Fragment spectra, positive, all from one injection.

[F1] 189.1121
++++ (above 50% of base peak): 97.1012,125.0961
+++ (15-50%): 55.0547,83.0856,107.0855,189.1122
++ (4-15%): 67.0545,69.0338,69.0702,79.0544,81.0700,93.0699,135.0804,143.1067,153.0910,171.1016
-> Composition C9H17O4+; not identified further. Class: Fatty Acyls. Possibly formed in the source. Observed at 2.3 min.
Assigned peaks: 189.1122 C9H17O4+ precursor; 171.1016 C9H15O3+ (H2O lost); 153.0910 C9H13O2+ (2 H2O lost); 143.1067 C8H15O2+ (CH2O2 lost); 135.0804 C9H11O+ (3 H2O lost); 125.0961 C8H13O+ (CH2O2 + H2O lost); 107.0855 C8H11+ (CH6O4 lost); 97.1012 C7H13+ (C2H4O4 lost); 93.0699 C7H9+ (C2H8O4 lost); 83.0856 C6H11+; 81.0700 C6H9+; 79.0544 C6H7+; 69.0702 C5H9+; 69.0338 C4H5O+; 67.0545 C5H7+; 55.0547 C4H7+

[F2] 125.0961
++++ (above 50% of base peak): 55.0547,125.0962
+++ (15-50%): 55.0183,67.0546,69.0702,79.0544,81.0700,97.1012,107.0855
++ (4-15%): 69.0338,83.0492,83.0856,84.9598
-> Composition C8H13O+; not identified further. Observed at 2.3 min.
Assigned peaks: 125.0962 C8H13O+ precursor; 107.0855 C8H11+ (H2O lost); 97.1012 C7H13+ (CO lost); 83.0856 C6H11+ (C2H2O lost); 83.0492 C5H7O+ (C3H6 lost); 81.0700 C6H9+ (C2H4O lost); 79.0544 C6H7+ (C2H6O lost); 69.0702 C5H9+ (C3H4O lost); 69.0338 C4H5O+ (C4H8 lost); 67.0546 C5H7+ (C3H6O lost); 55.0547 C4H7+ (C4H6O lost); 55.0183 C3H3O+ (C5H10 lost)

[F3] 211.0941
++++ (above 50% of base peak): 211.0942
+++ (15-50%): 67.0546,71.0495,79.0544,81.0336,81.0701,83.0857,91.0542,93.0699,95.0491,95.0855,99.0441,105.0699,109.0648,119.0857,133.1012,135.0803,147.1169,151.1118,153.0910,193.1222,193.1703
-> Ion C9H16NaO4+, likely [M+Na]+ of C9H16O4; structure open. This ion alone may not settle the call. Observed at 2.3 min.
Assigned peaks: 211.0942 C9H16NaO4+ precursor; 153.0910 C9H13O2+ (H3NaO2 lost); 135.0803 C9H11O+ (H5NaO3 lost); 119.0857 C9H11+ (H5NaO4 lost); 109.0648 C7H9O+; 105.0699 C8H9+; 99.0441 C5H7O2+; 95.0855 C7H11+; 95.0491 C6H7O+; 93.0699 C7H9+; 91.0542 C7H7+; 83.0857 C6H11+; 81.0701 C6H9+; 81.0336 C5H5O+; 79.0544 C6H7+; 71.0495 C4H7O+; 67.0546 C5H7+

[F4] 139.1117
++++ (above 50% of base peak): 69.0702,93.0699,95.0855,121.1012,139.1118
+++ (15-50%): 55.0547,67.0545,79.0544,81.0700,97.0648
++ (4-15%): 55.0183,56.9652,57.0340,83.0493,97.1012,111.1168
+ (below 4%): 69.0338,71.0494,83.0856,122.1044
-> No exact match. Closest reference: 10-Hydroxydecanoic acid, O=C(O)CCCCCCCCCO ([M+H-2H2O]+ 153.1274), shifted by -14.0157 (-CH2). That gives C9H15O+. The formula is firmer than the structure. Observed at 2.4 min.
Assigned peaks: 139.1118 C9H15O+ precursor; 111.1168 C8H15+ (CO lost); 97.1012 C7H13+ (C2H2O lost); 97.0648 C6H9O+ (C3H6 lost); 95.0855 C7H11+ (C2H4O lost); 93.0699 C7H9+ (C2H6O lost); 83.0856 C6H11+ (C3H4O lost); 83.0493 C5H7O+ (C4H8 lost); 81.0700 C6H9+ (C3H6O lost); 79.0544 C6H7+ (C3H8O lost); 71.0494 C4H7O+ (C5H8 lost); 69.0702 C5H9+ (C4H6O lost); 69.0338 C4H5O+ (C5H10 lost); 67.0545 C5H7+ (C4H8O lost); 57.0340 C3H5O+ (C6H10 lost); 55.0547 C4H7+ (C5H8O lost); 55.0183 C3H3O+ (C6H12 lost)

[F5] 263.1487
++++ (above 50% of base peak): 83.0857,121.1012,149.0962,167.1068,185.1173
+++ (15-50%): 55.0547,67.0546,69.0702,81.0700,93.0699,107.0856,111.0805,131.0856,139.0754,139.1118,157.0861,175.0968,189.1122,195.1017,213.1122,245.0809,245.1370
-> Ion C12H23O6+, likely [M+H]+ of C12H22O6; structure open. Observed at 2.4 min.
Assigned peaks: 213.1122 C11H17O4+ (CH6O2 lost); 195.1017 C11H15O3+ (CH8O3 lost); 189.1122 C9H17O4+ (C3H6O2 lost); 185.1173 C10H17O3+ (C2H6O3 lost); 175.0968 C8H15O4+ (C4H8O2 lost); 167.1068 C10H15O2+ (C2H8O4 lost); 157.0861 C8H13O3+; 149.0962 C10H13O+; 139.1118 C9H15O+; 139.0754 C8H11O2+; 131.0856 C10H11+; 111.0805 C7H11O+; 107.0856 C8H11+; 93.0699 C7H9+; 83.0857 C6H11+; 81.0700 C6H9+; 69.0702 C5H9+; 67.0546 C5H7+; 55.0547 C4H7+

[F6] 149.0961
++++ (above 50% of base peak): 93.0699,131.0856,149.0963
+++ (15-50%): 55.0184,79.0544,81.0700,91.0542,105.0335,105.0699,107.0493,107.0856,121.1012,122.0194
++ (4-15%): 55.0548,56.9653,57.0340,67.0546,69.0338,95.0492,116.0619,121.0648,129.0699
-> Composition C10H13O+; not identified further. Possibly an in-source product of F5. Observed at 2.5 min.
Assigned peaks: 149.0963 C10H13O+ precursor; 131.0856 C10H11+ (H2O lost); 121.0648 C8H9O+ (C2H4 lost); 107.0856 C8H11+ (C2H2O lost); 107.0493 C7H7O+ (C3H6 lost); 105.0699 C8H9+ (C2H4O lost); 105.0335 C7H5O+ (C3H8 lost); 95.0492 C6H7O+ (C4H6 lost); 93.0699 C7H9+ (C3H4O lost); 91.0542 C7H7+ (C3H6O lost); 81.0700 C6H9+ (C4H4O lost); 79.0544 C6H7+ (C4H6O lost); 69.0338 C4H5O+ (C6H8 lost); 67.0546 C5H7+ (C5H6O lost); 57.0340 C3H5O+ (C7H8 lost); 55.0548 C4H7+ (C6H6O lost); 55.0184 C3H3O+ (C7H10 lost)

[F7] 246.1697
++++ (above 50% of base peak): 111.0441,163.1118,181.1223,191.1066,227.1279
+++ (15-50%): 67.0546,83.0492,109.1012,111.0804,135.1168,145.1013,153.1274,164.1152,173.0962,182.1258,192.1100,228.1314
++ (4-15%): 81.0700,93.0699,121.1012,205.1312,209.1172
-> Level 3: related to the [M+NH4]+ ion of 4-Oxododecanedioic acid, O=C(O)CCCCCCCC(=O)CCC(=O)O, with -O (-15.9949 Da). That gives C12H20O4 ([M+NH4]+). Most simply one oxygen fewer (a deoxy form), position undetermined. Treat the relationship as a lead only. Observed at 2.5 min.
Assigned peaks: 181.1223 C11H17O2+ (CH7NO2 lost); 163.1118 C11H15O+ (CH9NO3 lost); 153.1274 C10H17O+ (C2H7NO3 lost); 145.1013 C11H13+; 135.1168 C10H15+; 111.0804 C7H11O+; 111.0441 C6H7O2+; 109.1012 C8H13+; 93.0699 C7H9+; 83.0492 C5H7O+; 81.0700 C6H9+; 67.0546 C5H7+

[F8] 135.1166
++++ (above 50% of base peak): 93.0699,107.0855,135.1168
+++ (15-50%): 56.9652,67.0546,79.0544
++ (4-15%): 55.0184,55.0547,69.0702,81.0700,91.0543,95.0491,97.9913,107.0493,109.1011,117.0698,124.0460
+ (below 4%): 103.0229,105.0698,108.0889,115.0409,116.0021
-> Composition C10H15+; not identified further. Co-elutes with F7, which gives this ion as a fragment: possibly formed in the source. Observed at 2.5 min.
Assigned peaks: 135.1168 C10H15+ precursor; 109.1011 C8H13+ (C2H2 lost); 107.0855 C8H11+ (C2H4 lost); 105.0698 C8H9+ (C2H6 lost); 93.0699 C7H9+ (C3H6 lost); 91.0543 C7H7+ (C3H8 lost); 81.0700 C6H9+ (C4H6 lost); 79.0544 C6H7+ (C4H8 lost); 69.0702 C5H9+ (C5H6 lost); 67.0546 C5H7+ (C5H8 lost); 55.0547 C4H7+ (C6H8 lost)

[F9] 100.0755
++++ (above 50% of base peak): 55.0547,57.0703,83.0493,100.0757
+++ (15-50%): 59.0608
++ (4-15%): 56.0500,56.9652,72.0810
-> Composition C5H10NO+; not identified further. Observed at 2.5 min.
Assigned peaks: 100.0757 C5H10NO+ precursor; 83.0493 C5H7O+ (NH3 lost); 72.0810 C4H10N+ (CO lost); 57.0703 C4H9+ (HNCO lost); 56.0500 C3H6N+ (C2H4O lost); 55.0547 C4H7+ (CH3NO lost)

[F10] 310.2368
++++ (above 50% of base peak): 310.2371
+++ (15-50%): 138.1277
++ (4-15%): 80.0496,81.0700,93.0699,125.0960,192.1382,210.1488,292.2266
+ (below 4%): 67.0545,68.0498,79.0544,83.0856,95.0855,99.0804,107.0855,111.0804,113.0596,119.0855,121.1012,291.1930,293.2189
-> Ion C18H32NO3+, likely [M+H]+ of C18H31NO3; structure open. Observed at 2.5 min.
Assigned peaks: 310.2371 C18H32NO3+ precursor; 292.2266 C18H30NO2+ (H2O lost); 210.1488 C12H20NO2+; 192.1382 C12H18NO+; 138.1277 C9H16N+; 125.0960 C8H13O+; 119.0855 C9H11+; 113.0596 C6H9O2+; 111.0804 C7H11O+; 107.0855 C8H11+; 99.0804 C6H11O+; 95.0855 C7H11+; 93.0699 C7H9+; 83.0856 C6H11+; 81.0700 C6H9+; 80.0496 C5H6N+; 79.0544 C6H7+; 68.0498 C4H6N+; 67.0545 C5H7+

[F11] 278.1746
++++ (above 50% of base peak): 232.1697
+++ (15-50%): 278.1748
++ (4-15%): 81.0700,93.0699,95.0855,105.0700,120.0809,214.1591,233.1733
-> Composition C16H24NO3+; not identified further. Class: Carboxylic acids and derivatives. Observed at 2.6 min.
Assigned peaks: 278.1748 C16H24NO3+ precursor; 232.1697 C15H22NO+ (CH2O2 lost); 214.1591 C15H20N+ (CH2O2 + H2O lost); 120.0809 C8H10N+; 105.0700 C8H9+; 95.0855 C7H11+; 93.0699 C7H9+; 81.0700 C6H9+

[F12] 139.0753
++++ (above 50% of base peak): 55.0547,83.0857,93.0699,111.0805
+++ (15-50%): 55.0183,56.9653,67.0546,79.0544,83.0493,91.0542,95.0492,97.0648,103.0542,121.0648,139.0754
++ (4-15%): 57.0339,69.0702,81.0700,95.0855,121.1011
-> Composition C8H11O2+; not identified further. Possibly formed in the source. Observed at 2.6 min.
Assigned peaks: 139.0754 C8H11O2+ precursor; 121.0648 C8H9O+ (H2O lost); 111.0805 C7H11O+ (CO lost); 103.0542 C8H7+ (2 H2O lost); 97.0648 C6H9O+ (C2H2O lost); 95.0855 C7H11+ (CO2 lost); 95.0492 C6H7O+ (C2H4O lost); 93.0699 C7H9+ (CH2O2 lost); 91.0542 C7H7+ (CH4O2 lost); 83.0857 C6H11+ (C2O2 lost); 83.0493 C5H7O+ (C3H4O lost); 81.0700 C6H9+ (C2H2O2 lost); 79.0544 C6H7+ (C2H4O2 lost); 69.0702 C5H9+ (C3H2O2 lost); 67.0546 C5H7+ (C3H4O2 lost); 57.0339 C3H5O+ (C5H6O lost); 55.0547 C4H7+ (C4H4O2 lost); 55.0183 C3H3O+ (C5H8O lost)

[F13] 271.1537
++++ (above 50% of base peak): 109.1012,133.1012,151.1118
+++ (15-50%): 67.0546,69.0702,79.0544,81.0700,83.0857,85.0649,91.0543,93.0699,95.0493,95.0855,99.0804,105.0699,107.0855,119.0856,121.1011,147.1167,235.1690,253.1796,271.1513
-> Composition C14H23O5+; not identified further. Observed at 2.6 min.
Assigned peaks: 271.1513 C14H23O5+ precursor; 151.1118 C10H15O+; 147.1167 C11H15+; 133.1012 C10H13+; 119.0856 C9H11+; 109.1012 C8H13+; 107.0855 C8H11+; 105.0699 C8H9+; 99.0804 C6H11O+; 95.0855 C7H11+; 95.0493 C6H7O+; 93.0699 C7H9+; 91.0543 C7H7+; 85.0649 C5H9O+; 83.0857 C6H11+; 81.0700 C6H9+; 79.0544 C6H7+; 69.0702 C5H9+; 67.0546 C5H7+

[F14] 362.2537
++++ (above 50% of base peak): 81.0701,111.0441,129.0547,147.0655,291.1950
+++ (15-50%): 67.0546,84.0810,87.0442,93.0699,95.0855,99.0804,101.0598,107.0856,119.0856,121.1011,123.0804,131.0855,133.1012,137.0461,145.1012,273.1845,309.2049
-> Composition C18H36NO6+; not identified further. Observed at 2.6 min.
Assigned peaks: 309.2049 C18H29O4+ (2 H2O + NH3 lost); 291.1950 C18H27O3+ (H9NO3 lost); 273.1845 C18H25O2+ (H11NO4 lost); 147.0655 C6H11O4+; 145.1012 C11H13+; 133.1012 C10H13+; 131.0855 C10H11+; 129.0547 C6H9O3+; 123.0804 C8H11O+; 119.0856 C9H11+; 111.0441 C6H7O2+; 107.0856 C8H11+; 101.0598 C5H9O2+; 99.0804 C6H11O+; 95.0855 C7H11+; 93.0699 C7H9+; 87.0442 C4H7O2+; 81.0701 C6H9+; 67.0546 C5H7+

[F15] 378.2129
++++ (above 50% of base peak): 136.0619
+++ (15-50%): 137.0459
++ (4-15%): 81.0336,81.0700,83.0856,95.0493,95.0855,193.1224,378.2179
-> Ion C18H28N5O4+, likely [M+H]+ of C18H27N5O4; structure open. Observed at 2.6 min.
Assigned peaks: 378.2179 C18H28N5O4+ precursor; 193.1224 C12H17O2+; 137.0459 C5H5N4O+; 136.0619 C5H6N5+; 95.0855 C7H11+; 95.0493 C6H7O+; 83.0856 C6H11+; 81.0700 C6H9+; 81.0336 C5H5O+

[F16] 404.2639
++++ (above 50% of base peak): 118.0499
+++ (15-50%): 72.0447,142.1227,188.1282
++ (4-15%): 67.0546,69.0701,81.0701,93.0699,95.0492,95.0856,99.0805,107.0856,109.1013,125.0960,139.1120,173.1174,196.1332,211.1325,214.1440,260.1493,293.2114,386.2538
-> Best ion formula, uncertain: C20H38NO7+. Observed at 2.6 min.
Assigned peaks: 386.2538 C20H36NO6+ (H2O lost); 293.2114 C18H29O3+; 260.1493 C12H22NO5+; 214.1440 C11H20NO3+; 211.1325 C12H19O3+; 196.1332 C11H18NO2+; 188.1282 C9H18NO3+; 173.1174 C9H17O3+; 142.1227 C8H16NO+; 139.1120 C9H15O+; 125.0960 C8H13O+; 118.0499 C4H8NO3+; 109.1013 C8H13+; 107.0856 C8H11+; 99.0805 C6H11O+; 95.0856 C7H11+; 95.0492 C6H7O+; 93.0699 C7H9+; 81.0701 C6H9+; 72.0447 C3H6NO+; 69.0701 C5H9+; 67.0546 C5H7+

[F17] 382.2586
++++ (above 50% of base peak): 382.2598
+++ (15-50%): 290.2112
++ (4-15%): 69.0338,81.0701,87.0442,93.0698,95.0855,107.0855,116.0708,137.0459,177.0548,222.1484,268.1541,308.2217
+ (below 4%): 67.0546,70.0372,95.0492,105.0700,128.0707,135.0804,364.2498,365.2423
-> Best ion formula, uncertain: C21H36NO5+. Observed at 2.7 min.
Assigned peaks: 382.2598 C21H36NO5+ precursor; 364.2498 C21H34NO4+ (H2O lost); 308.2217 C18H30NO3+ (C3H6O2 lost); 290.2112 C18H28NO2+ (C3H8O3 lost); 268.1541 C14H22NO4+; 222.1484 C13H20NO2+; 177.0548 C10H9O3+; 135.0804 C9H11O+; 128.0707 C6H10NO2+; 116.0708 C5H10NO2+; 107.0855 C8H11+; 105.0700 C8H9+; 95.0855 C7H11+; 95.0492 C6H7O+; 93.0698 C7H9+; 87.0442 C4H7O2+; 81.0701 C6H9+; 69.0338 C4H5O+; 67.0546 C5H7+

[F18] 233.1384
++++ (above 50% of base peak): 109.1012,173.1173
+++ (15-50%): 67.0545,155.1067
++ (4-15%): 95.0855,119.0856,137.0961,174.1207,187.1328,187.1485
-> Ion C11H21O5+, likely [M+H]+ of C11H20O5; structure open. Observed at 2.7 min.
Assigned peaks: 187.1328 C10H19O3+ (CH2O2 lost); 173.1173 C9H17O3+ (C2H4O2 lost); 155.1067 C9H15O2+ (C2H6O3 lost); 137.0961 C9H13O+ (C2H8O4 lost); 119.0856 C9H11+; 109.1012 C8H13+; 95.0855 C7H11+; 67.0545 C5H7+

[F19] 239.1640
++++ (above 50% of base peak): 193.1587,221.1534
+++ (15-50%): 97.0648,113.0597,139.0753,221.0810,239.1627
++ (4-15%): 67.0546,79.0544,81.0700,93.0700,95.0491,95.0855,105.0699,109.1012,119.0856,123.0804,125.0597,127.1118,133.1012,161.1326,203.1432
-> Composition C14H23O3+; not identified further. Observed at 2.7 min.
Assigned peaks: 239.1627 C14H23O3+ precursor; 221.1534 C14H21O2+ (H2O lost); 203.1432 C14H19O+ (2 H2O lost); 193.1587 C13H21O+ (CH2O2 lost); 161.1326 C12H17+ (C2H6O3 lost); 139.0753 C8H11O2+; 133.1012 C10H13+; 127.1118 C8H15O+; 125.0597 C7H9O2+; 123.0804 C8H11O+; 119.0856 C9H11+; 113.0597 C6H9O2+; 109.1012 C8H13+; 105.0699 C8H9+; 97.0648 C6H9O+; 95.0855 C7H11+; 95.0491 C6H7O+; 93.0700 C7H9+; 81.0700 C6H9+; 79.0544 C6H7+; 67.0546 C5H7+
Structure candidates for C14H22O3 [M+H]+, most likely first: 3,4-Dimethyl-5-pentyl-2-furanpropanoic acid, CCCCCc1oc(CCC(=O)O)c(C)c1C 0.07; none of these 0.93

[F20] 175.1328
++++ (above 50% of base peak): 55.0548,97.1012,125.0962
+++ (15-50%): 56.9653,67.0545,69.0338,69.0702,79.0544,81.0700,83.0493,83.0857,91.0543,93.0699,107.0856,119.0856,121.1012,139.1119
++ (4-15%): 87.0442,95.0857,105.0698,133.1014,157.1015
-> Ion C9H19O3+, likely [M+H]+ of C9H18O3; structure open. Observed at 2.7 min.
Assigned peaks: 139.1119 C9H15O+ (2 H2O lost); 125.0962 C8H13O+ (CH6O2 lost); 107.0856 C8H11+ (CH8O3 lost); 105.0698 C8H9+ (CH10O3 lost); 97.1012 C7H13+ (C2H6O3 lost); 95.0857 C7H11+ (C2H8O3 lost); 93.0699 C7H9+ (C2H10O3 lost); 91.0543 C7H7+ (C2H12O3 lost); 87.0442 C4H7O2+ (C5H12O lost); 83.0857 C6H11+ (C3H8O3 lost); 83.0493 C5H7O+ (C4H12O2 lost); 81.0700 C6H9+ (C3H10O3 lost); 79.0544 C6H7+ (C3H12O3 lost); 69.0702 C5H9+; 69.0338 C4H5O+; 67.0545 C5H7+; 55.0548 C4H7+

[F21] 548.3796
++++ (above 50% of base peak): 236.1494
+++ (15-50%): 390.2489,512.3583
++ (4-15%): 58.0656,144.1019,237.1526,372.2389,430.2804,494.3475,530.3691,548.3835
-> Ion C28H54NO9+, likely [M+H]+ of C28H53NO9; structure open. Observed at 2.7 min.
Assigned peaks: 548.3835 C28H54NO9+ precursor; 530.3691 C28H52NO8+ (H2O lost); 512.3583 C28H50NO7+ (2 H2O lost); 494.3475 C28H48NO6+ (3 H2O lost); 430.2804 C22H40NO7+; 390.2489 C19H36NO7+; 372.2389 C19H34NO6+; 236.1494 C10H22NO5+; 144.1019 C7H14NO2+; 58.0656 C3H8N+

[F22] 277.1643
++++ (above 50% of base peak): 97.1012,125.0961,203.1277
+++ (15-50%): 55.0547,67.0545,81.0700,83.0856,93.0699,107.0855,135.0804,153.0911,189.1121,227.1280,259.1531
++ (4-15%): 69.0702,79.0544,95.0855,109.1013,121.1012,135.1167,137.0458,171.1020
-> Ion C13H25O6+, likely [M+H]+ of C13H24O6; structure open. Observed at 2.7 min.
Assigned peaks: 259.1531 C13H23O5+ (H2O lost); 227.1280 C12H19O4+ (CH6O2 lost); 203.1277 C10H19O4+ (C3H6O2 lost); 189.1121 C9H17O4+ (C4H8O2 lost); 171.1020 C9H15O3+; 135.1167 C10H15+; 135.0804 C9H11O+; 125.0961 C8H13O+; 109.1013 C8H13+; 107.0855 C8H11+; 97.1012 C7H13+; 95.0855 C7H11+; 93.0699 C7H9+; 83.0856 C6H11+; 81.0700 C6H9+; 79.0544 C6H7+; 69.0702 C5H9+; 67.0545 C5H7+; 55.0547 C4H7+
Structure candidates for C13H24O6 [M+H]+, most likely first: 9-O-(2,3-dihydroxypropyl) 1-O-methyl nonanedioate, COC(=O)CCCCCCCC(=O)OCC(O)CO (in silico) 0.14; none of these 0.86

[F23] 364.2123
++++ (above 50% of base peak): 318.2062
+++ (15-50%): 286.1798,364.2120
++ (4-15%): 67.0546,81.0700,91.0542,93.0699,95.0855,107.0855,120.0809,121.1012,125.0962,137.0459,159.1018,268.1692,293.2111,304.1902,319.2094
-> Ion C20H30NO5+, likely [M+H]+ of C20H29NO5; structure open. Observed at 2.8 min.
Assigned peaks: 364.2120 C20H30NO5+ precursor; 318.2062 C19H28NO3+ (CH2O2 lost); 304.1902 C18H26NO3+ (C2H4O2 lost); 293.2111 C18H29O3+ (C2HNO2 lost); 286.1798 C18H24NO2+ (C2H6O3 lost); 268.1692 C18H22NO+ (C2H8O4 lost); 159.1018 C8H15O3+; 125.0962 C8H13O+; 120.0809 C8H10N+; 107.0855 C8H11+; 95.0855 C7H11+; 93.0699 C7H9+; 91.0542 C7H7+; 81.0700 C6H9+; 67.0546 C5H7+

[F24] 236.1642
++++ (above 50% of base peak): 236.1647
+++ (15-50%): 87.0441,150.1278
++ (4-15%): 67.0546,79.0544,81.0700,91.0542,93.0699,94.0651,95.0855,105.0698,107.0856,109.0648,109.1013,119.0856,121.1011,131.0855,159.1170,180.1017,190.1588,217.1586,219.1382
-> Ion C14H22NO2+, likely [M+H]+ of C14H21NO2; structure open. Observed at 2.8 min.
Assigned peaks: 236.1647 C14H22NO2+ precursor; 219.1382 C14H19O2+ (NH3 lost); 190.1588 C13H20N+ (CH2O2 lost); 180.1017 C10H14NO2+ (C4H8 lost); 159.1170 C12H15+ (C2H7NO2 lost); 150.1278 C10H16N+ (C4H6O2 lost); 131.0855 C10H11+; 119.0856 C9H11+; 109.1013 C8H13+; 109.0648 C7H9O+; 107.0856 C8H11+; 105.0698 C8H9+; 95.0855 C7H11+; 94.0651 C6H8N+; 93.0699 C7H9+; 91.0542 C7H7+; 87.0441 C4H7O2+; 81.0700 C6H9+; 79.0544 C6H7+; 67.0546 C5H7+

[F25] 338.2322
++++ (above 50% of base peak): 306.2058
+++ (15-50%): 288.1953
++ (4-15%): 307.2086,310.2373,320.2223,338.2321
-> Ion C19H32NO4+, likely [M+H]+ of C19H31NO4; structure open. Observed at 2.8 min.
Assigned peaks: 338.2321 C19H32NO4+ precursor; 320.2223 C19H30NO3+ (H2O lost); 310.2373 C18H32NO3+ (CO lost); 306.2058 C18H28NO3+ (CH4O lost); 288.1953 C18H26NO2+ (CH6O2 lost)
Structure candidates for C19H31NO4 [M+H]+, most likely first: CCCCCC(O)C=Cc1ocnc1CCCCCCC(=O)OC 0.51; none of these 0.49

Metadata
Source given for the study: environmental samples
Instrument: Q Exactive
Preparation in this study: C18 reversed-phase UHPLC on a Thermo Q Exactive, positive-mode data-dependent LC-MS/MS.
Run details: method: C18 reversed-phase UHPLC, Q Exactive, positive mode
Dataset: EMP 500 Metabolomics
